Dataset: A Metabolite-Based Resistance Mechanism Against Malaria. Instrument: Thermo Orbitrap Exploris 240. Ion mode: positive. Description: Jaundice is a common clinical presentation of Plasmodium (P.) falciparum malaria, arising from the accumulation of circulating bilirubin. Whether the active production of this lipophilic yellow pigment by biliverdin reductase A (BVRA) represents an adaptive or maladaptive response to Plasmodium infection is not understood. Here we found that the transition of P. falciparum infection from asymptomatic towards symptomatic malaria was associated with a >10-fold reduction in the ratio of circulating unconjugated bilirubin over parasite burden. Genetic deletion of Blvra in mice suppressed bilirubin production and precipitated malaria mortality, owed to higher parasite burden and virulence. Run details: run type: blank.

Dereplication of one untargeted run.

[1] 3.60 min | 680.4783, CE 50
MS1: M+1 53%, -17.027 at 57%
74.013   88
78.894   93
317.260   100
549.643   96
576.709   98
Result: Not annotated.

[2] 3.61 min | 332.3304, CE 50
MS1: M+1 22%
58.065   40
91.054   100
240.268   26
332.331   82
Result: Benzyl-dimethyl-tetradecylammonium, CCCCCCCCCCCCCC[N+](C)(C)Cc1ccccc1 or a close isomer (C23H42N, [M]+). Confidence 0.97.
Fragment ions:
58.065 = C3H8N+
91.054 = C7H7+
240.268 = C16H34N+
332.331 = C23H42N+ precursor
Structure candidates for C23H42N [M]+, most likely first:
Benzyl-dimethyl-tetradecylammonium, CCCCCCCCCCCCCC[N+](C)(C)Cc1ccccc1 (97%)
none of these (3%)

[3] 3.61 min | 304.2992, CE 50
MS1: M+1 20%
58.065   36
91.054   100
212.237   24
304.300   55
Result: Composition C21H38N+; not identified further. Confidence 1.00.
Fragment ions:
58.065 = C3H8N+
91.054 = C7H7+
212.237 = C14H30N+
304.300 = C21H38N+ precursor

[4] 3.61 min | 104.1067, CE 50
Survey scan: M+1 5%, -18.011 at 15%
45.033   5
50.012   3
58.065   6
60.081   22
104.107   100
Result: Composition C5H14NO+; not identified further. Likely class: Organonitrogen compounds. Confidence 1.00.
Fragment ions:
45.033 = C2H5O+
58.065 = C3H8N+
60.081 = C3H10N+
104.107 = C5H14NO+ precursor

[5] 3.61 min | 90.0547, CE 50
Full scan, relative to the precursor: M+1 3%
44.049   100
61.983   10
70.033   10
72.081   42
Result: Composition C3H8NO2+; not identified further. Confidence 0.96.
Fragment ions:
44.049 = C2H6N+
Structure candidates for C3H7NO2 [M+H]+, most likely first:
Sarcosine, CNCC(=O)O (26%)
none of these (74%)

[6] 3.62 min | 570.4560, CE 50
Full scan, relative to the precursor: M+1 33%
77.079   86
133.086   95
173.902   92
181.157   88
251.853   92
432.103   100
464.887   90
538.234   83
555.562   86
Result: No confident match or formula.

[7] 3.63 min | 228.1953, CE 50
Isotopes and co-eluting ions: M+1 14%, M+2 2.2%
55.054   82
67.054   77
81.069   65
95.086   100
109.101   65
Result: Composition C13H26NO2+; not identified further. Confidence 1.00.
Fragment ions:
55.054 = C4H7+
67.054 = C5H7+
81.069 = C6H9+
95.086 = C7H11+
109.101 = C8H13+

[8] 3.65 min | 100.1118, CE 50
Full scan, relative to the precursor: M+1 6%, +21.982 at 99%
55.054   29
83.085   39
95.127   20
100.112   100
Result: Composition C6H14N+; not identified further. Confidence 1.00.
Fragment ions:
55.054 = C4H7+
83.085 = C6H11+
100.112 = C6H14N+ precursor

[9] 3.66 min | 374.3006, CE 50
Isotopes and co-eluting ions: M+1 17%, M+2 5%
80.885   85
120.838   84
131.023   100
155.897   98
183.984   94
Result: Unknown.

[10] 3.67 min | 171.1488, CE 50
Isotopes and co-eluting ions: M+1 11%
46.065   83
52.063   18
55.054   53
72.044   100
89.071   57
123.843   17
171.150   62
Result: [M+H]+ of C9H18N2O: 3-Cyclohexyl-1,1-dimethylurea, CN(C)C(=O)NC1CCCCC1. Likely class: Organic carbonic acids and derivatives. Confidence 0.91.
Fragment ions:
46.065 = C2H8N+
55.054 = C4H7+
72.044 = C3H6NO+
89.071 = C3H9N2O+
171.150 = C9H19N2O+ precursor
Structure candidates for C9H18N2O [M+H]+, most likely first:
3-Cyclohexyl-1,1-dimethylurea, CN(C)C(=O)NC1CCCCC1 (91%)
none of these (9%)

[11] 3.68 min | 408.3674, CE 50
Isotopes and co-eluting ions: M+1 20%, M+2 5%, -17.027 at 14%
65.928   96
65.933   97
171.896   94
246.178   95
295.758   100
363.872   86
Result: Unassigned.

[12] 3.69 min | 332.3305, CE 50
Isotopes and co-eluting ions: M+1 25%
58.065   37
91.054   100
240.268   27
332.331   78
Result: Benzyl-dimethyl-tetradecylammonium, CCCCCCCCCCCCCC[N+](C)(C)Cc1ccccc1 or a close isomer (C23H42N, [M]+). Likely class: Benzene and substituted derivatives. Confidence 0.97.
Fragment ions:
58.065 = C3H8N+
91.054 = C7H7+
240.268 = C16H34N+
332.331 = C23H42N+ precursor
Structure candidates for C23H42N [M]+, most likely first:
Benzyl-dimethyl-tetradecylammonium, CCCCCCCCCCCCCC[N+](C)(C)Cc1ccccc1 (97%)
none of these (3%)
